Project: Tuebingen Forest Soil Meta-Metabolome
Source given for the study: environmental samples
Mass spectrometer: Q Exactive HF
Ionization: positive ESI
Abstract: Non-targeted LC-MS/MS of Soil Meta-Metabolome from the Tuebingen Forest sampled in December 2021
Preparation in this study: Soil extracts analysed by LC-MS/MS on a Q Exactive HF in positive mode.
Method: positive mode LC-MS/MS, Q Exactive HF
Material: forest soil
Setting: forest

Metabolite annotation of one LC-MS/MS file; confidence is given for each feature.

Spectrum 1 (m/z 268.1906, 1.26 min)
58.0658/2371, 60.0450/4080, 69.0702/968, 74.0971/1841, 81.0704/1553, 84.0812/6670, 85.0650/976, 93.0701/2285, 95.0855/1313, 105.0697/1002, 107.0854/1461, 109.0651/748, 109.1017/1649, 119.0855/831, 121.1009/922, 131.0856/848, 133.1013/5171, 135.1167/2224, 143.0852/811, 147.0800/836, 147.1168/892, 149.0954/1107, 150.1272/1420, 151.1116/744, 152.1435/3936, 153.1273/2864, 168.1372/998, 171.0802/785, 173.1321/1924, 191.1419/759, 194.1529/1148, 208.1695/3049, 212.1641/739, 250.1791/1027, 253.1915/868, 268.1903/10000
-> Composition C15H26NO3+; not identified further. Confidence 1.00.
Annotated peaks: 268.1903 = precursor; 212.1641 = C12H22NO2+; 208.1695 = C13H22NO+; 153.1273 = C10H17O+; 152.1435 = C10H18N+; 151.1116 = C10H15O+; 150.1272 = C10H16N+; 149.0954 = C10H13O+; 147.0800 = C10H11O+; 143.0852 = C11H11+; 119.0855 = C9H11+; 109.1017 = C8H13+; 109.0651 = C7H9O+; 107.0854 = C8H11+; 105.0697 = C8H9+; 95.0855 = C7H11+; 93.0701 = C7H9+; 85.0650 = C5H9O+; 81.0704 = C6H9+; 69.0702 = C5H9+

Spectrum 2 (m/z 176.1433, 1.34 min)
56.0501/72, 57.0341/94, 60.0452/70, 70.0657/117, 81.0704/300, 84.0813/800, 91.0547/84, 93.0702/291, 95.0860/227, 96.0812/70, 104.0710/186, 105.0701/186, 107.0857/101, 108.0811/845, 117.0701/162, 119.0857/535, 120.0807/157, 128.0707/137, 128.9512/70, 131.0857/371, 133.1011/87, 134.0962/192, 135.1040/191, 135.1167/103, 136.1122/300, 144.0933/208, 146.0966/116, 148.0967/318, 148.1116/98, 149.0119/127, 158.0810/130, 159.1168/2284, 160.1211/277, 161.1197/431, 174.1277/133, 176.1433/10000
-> Composition C12H18N+; not identified further. Confidence 0.99.
Annotated peaks: 176.1433 = precursor; 148.1116 = C10H14N+; 146.0966 = C10H12N+; 136.1122 = C9H14N+; 134.0962 = C9H12N+; 120.0807 = C8H10N+; 119.0857 = C9H11+; 117.0701 = C9H9+; 108.0811 = C7H10N+; 107.0857 = C8H11+; 105.0701 = C8H9+; 95.0860 = C7H11+; 93.0702 = C7H9+; 84.0813 = C5H10N+; 81.0704 = C6H9+; 70.0657 = C4H8N+

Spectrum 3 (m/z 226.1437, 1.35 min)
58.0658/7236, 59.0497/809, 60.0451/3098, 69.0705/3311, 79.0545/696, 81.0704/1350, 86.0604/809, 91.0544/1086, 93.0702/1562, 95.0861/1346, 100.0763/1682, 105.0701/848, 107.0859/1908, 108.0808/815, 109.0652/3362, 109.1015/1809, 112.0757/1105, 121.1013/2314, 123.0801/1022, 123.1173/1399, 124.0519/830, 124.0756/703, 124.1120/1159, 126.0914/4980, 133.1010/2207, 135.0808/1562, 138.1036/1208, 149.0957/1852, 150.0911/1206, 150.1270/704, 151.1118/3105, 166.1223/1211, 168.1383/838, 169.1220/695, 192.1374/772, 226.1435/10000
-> Composition C12H20NO3+; not identified further. Confidence 0.98.
Annotated peaks: 226.1435 = precursor; 169.1220 = C10H17O2+; 168.1383 = C10H18NO+; 166.1223 = C10H16NO+; 151.1118 = C10H15O+; 150.1270 = C10H16N+; 150.0911 = C9H12NO+; 149.0957 = C10H13O+; 135.0808 = C9H11O+; 126.0914 = C7H12NO+; 124.1120 = C8H14N+; 124.0756 = C7H10NO+; 124.0519 = C7H8O2+•; 123.0801 = C8H11O+; 112.0757 = C6H10NO+; 109.1015 = C8H13+; 109.0652 = C7H9O+; 108.0808 = C7H10N+; 107.0859 = C8H11+; 105.0701 = C8H9+; 100.0763 = C5H10NO+; 95.0861 = C7H11+; 93.0702 = C7H9+; 91.0544 = C7H7+; 86.0604 = C4H8NO+; 81.0704 = C6H9+; 79.0545 = C6H7+; 69.0705 = C5H9+; 60.0451 = C2H6NO+; 59.0497 = C3H7O+; 58.0658 = C3H8N+

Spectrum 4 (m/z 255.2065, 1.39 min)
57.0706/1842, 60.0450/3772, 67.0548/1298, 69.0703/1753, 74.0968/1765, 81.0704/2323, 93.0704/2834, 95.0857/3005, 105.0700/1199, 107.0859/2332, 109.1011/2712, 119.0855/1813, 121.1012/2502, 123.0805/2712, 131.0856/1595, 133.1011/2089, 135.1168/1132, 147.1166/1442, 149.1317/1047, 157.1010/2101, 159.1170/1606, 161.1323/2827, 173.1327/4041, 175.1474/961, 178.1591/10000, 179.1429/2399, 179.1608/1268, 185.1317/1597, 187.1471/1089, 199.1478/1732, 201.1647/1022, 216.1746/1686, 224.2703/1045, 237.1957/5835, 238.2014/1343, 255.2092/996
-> Composition C14H27N2O2+; not identified further. This ion alone may not settle the call. Confidence 0.94.
Annotated peaks: 255.2092 = precursor; 237.1957 = C14H25N2O+; 179.1429 = C12H19O+; 178.1591 = C12H20N+; 175.1474 = C13H19+; 123.0805 = C8H11O+; 119.0855 = C9H11+; 109.1011 = C8H13+; 107.0859 = C8H11+; 105.0700 = C8H9+; 95.0857 = C7H11+; 93.0704 = C7H9+; 81.0704 = C6H9+; 74.0968 = C4H12N+; 69.0703 = C5H9+; 67.0548 = C5H7+; 60.0450 = C2H6NO+; 57.0706 = C4H9+

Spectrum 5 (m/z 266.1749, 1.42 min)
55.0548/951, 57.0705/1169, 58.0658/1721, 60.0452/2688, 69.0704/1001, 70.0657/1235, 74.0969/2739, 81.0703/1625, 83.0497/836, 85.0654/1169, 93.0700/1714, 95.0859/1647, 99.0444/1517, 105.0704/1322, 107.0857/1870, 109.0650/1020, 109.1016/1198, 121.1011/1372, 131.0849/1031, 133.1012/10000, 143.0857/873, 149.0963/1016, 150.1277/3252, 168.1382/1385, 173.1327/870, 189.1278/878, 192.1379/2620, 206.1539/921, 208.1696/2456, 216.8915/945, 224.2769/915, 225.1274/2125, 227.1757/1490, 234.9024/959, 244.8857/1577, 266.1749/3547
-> Composition C15H24NO3+; not identified further. Confidence 1.00.
Annotated peaks: 266.1749 = precursor; 208.1696 = C13H22NO+; 206.1539 = C13H20NO+; 192.1379 = C12H18NO+; 189.1278 = C13H17O+; 168.1382 = C10H18NO+; 150.1277 = C10H16N+; 149.0963 = C10H13O+; 143.0857 = C11H11+; 109.1016 = C8H13+; 109.0650 = C7H9O+; 107.0857 = C8H11+; 105.0704 = C8H9+; 99.0444 = C5H7O2+; 95.0859 = C7H11+; 93.0700 = C7H9+; 85.0654 = C5H9O+; 83.0497 = C5H7O+; 81.0703 = C6H9+; 69.0704 = C5H9+; 57.0705 = C4H9+; 55.0548 = C4H7+

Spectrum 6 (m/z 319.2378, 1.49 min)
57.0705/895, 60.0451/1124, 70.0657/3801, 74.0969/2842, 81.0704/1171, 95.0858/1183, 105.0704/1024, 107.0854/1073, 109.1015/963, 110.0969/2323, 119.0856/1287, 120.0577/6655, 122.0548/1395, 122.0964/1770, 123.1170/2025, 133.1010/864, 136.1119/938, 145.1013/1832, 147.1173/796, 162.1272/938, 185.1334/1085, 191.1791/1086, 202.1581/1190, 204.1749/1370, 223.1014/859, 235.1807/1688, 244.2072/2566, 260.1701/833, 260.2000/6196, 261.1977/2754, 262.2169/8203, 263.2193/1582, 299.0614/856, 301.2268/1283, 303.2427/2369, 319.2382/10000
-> Composition C19H31N2O2+; not identified further. Confidence 0.95.
Annotated peaks: 319.2382 = precursor; 301.2268 = C19H29N2O+; 262.2169 = C17H28NO+; 244.2072 = C17H26N+; 235.1807 = C14H23N2O+; 204.1749 = C14H22N+; 191.1791 = C14H23+; 162.1272 = C11H16N+; 136.1119 = C9H14N+; 122.0964 = C8H12N+; 120.0577 = C8H8O+•; 119.0856 = C9H11+; 110.0969 = C7H12N+; 109.1015 = C8H13+; 107.0854 = C8H11+; 105.0704 = C8H9+; 95.0858 = C7H11+; 81.0704 = C6H9+; 74.0969 = C4H12N+; 70.0657 = C4H8N+; 60.0451 = C2H6NO+; 57.0705 = C4H9+

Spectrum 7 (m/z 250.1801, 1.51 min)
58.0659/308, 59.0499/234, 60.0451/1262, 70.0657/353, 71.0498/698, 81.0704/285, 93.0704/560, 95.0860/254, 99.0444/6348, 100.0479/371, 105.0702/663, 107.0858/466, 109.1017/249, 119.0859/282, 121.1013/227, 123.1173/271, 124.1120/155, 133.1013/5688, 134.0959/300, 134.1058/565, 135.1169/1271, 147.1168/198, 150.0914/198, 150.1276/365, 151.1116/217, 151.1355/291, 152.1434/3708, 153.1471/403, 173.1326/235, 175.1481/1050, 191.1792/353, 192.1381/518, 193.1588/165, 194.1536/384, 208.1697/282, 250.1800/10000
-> Composition C15H24NO2+; not identified further. Confidence 0.98.
Annotated peaks: 250.1800 = precursor; 208.1697 = C13H22NO+; 194.1536 = C12H20NO+; 192.1381 = C12H18NO+; 191.1792 = C14H23+; 175.1481 = C13H19+; 152.1434 = C10H18N+; 150.1276 = C10H16N+; 134.0959 = C9H12N+; 119.0859 = C9H11+; 107.0858 = C8H11+; 105.0702 = C8H9+; 99.0444 = C5H7O2+; 95.0860 = C7H11+; 93.0704 = C7H9+; 81.0704 = C6H9+; 71.0498 = C4H7O+; 70.0657 = C4H8N+; 60.0451 = C2H6NO+; 58.0659 = C3H8N+

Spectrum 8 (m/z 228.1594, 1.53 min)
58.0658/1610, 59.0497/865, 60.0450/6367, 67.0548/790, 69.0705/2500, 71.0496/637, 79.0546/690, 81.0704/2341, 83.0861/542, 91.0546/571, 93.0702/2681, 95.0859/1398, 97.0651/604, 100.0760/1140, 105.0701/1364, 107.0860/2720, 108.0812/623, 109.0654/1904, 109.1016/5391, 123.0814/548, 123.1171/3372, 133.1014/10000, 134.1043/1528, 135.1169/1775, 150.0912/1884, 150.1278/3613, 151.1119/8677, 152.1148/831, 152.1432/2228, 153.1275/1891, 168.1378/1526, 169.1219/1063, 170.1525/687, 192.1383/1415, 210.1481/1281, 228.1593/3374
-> Composition C12H22NO3+; not identified further. Confidence 1.00.
Annotated peaks: 228.1593 = precursor; 210.1481 = C12H20NO2+; 192.1383 = C12H18NO+; 169.1219 = C10H17O2+; 168.1378 = C10H18NO+; 153.1275 = C10H17O+; 152.1432 = C10H18N+; 151.1119 = C10H15O+; 150.1278 = C10H16N+; 150.0912 = C9H12NO+; 123.0814 = C8H11O+; 109.1016 = C8H13+; 109.0654 = C7H9O+; 108.0812 = C7H10N+; 107.0860 = C8H11+; 105.0701 = C8H9+; 100.0760 = C5H10NO+; 97.0651 = C6H9O+; 95.0859 = C7H11+; 93.0702 = C7H9+; 91.0546 = C7H7+; 83.0861 = C6H11+; 81.0704 = C6H9+; 79.0546 = C6H7+; 71.0496 = C4H7O+; 69.0705 = C5H9+; 67.0548 = C5H7+; 60.0450 = C2H6NO+; 59.0497 = C3H7O+; 58.0658 = C3H8N+

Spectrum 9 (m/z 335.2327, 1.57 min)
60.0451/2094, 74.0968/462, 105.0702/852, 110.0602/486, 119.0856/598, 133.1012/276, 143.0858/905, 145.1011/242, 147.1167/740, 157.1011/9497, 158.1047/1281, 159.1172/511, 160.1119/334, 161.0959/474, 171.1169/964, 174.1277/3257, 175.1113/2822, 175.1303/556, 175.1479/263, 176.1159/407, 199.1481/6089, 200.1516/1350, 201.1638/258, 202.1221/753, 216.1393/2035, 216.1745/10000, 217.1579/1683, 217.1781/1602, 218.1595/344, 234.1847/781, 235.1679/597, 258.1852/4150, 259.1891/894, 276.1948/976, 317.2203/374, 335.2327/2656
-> Best ion formula, uncertain: C19H31N2O3+. Confidence 0.65.
Annotated peaks: 335.2327 = precursor; 258.1852 = C17H24NO+; 234.1847 = C15H24NO+; 217.1579 = C15H21O+; 216.1745 = C15H22N+; 216.1393 = C14H18NO+; 202.1221 = C13H16NO+; 199.1481 = C15H19+; 175.1113 = C12H15O+; 174.1277 = C12H16N+; 161.0959 = C11H13O+; 143.0858 = C11H11+; 119.0856 = C9H11+; 110.0602 = C6H8NO+; 105.0702 = C8H9+; 74.0968 = C4H12N+; 60.0451 = C2H6NO+

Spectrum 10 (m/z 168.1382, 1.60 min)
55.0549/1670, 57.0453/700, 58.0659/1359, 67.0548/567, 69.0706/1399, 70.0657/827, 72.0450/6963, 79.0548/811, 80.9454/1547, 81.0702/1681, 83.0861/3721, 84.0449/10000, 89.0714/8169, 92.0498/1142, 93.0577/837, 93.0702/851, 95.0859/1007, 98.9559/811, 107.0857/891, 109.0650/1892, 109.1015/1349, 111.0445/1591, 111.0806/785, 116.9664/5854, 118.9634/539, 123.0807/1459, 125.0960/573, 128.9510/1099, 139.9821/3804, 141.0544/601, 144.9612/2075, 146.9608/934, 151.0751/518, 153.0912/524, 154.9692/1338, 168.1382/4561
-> Composition C10H18NO+; not identified further. Confidence 0.97.
Annotated peaks: 168.1382 = precursor; 125.0960 = C8H13O+; 123.0807 = C8H11O+; 111.0806 = C7H11O+; 109.1015 = C8H13+; 109.0650 = C7H9O+; 107.0857 = C8H11+; 95.0859 = C7H11+; 93.0702 = C7H9+; 92.0498 = C6H6N+; 84.0449 = C4H6NO+; 83.0861 = C6H11+; 81.0702 = C6H9+; 79.0548 = C6H7+; 72.0450 = C3H6NO+; 70.0657 = C4H8N+; 69.0706 = C5H9+; 67.0548 = C5H7+; 58.0659 = C3H8N+; 55.0549 = C4H7+

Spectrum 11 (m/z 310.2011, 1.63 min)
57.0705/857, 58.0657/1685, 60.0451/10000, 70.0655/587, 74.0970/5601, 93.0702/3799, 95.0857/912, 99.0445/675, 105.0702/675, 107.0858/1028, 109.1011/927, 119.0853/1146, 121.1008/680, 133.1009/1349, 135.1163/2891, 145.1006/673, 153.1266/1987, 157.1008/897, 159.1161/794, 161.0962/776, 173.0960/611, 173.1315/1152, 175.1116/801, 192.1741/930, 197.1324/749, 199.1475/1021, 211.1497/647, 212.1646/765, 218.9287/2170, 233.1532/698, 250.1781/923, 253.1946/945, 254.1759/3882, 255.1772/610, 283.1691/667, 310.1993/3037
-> Composition C17H28NO4+; not identified further. Confidence 0.99.
Annotated peaks: 310.1993 = precursor; 254.1759 = C14H24NO3+; 233.1532 = C15H21O2+; 212.1646 = C12H22NO2+; 199.1475 = C15H19+; 197.1324 = C15H17+; 192.1741 = C13H22N+; 175.1116 = C12H15O+; 161.0962 = C11H13O+; 153.1266 = C10H17O+; 119.0853 = C9H11+; 109.1011 = C8H13+; 107.0858 = C8H11+; 105.0702 = C8H9+; 99.0445 = C5H7O2+; 95.0857 = C7H11+; 93.0702 = C7H9+; 74.0970 = C4H12N+; 70.0655 = C4H8N+; 60.0451 = C2H6NO+; 58.0657 = C3H8N+; 57.0705 = C4H9+

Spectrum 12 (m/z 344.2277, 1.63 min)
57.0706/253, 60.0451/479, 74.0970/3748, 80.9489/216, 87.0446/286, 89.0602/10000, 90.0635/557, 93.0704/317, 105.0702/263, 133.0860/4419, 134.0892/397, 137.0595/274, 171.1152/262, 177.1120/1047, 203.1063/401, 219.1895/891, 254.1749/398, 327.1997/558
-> Composition C14H34NO8+; not identified further. Likely class: Organooxygen compounds. Confidence 1.00.
Annotated peaks: 177.1120 = C8H17O4+; 89.0602 = C4H9O2+
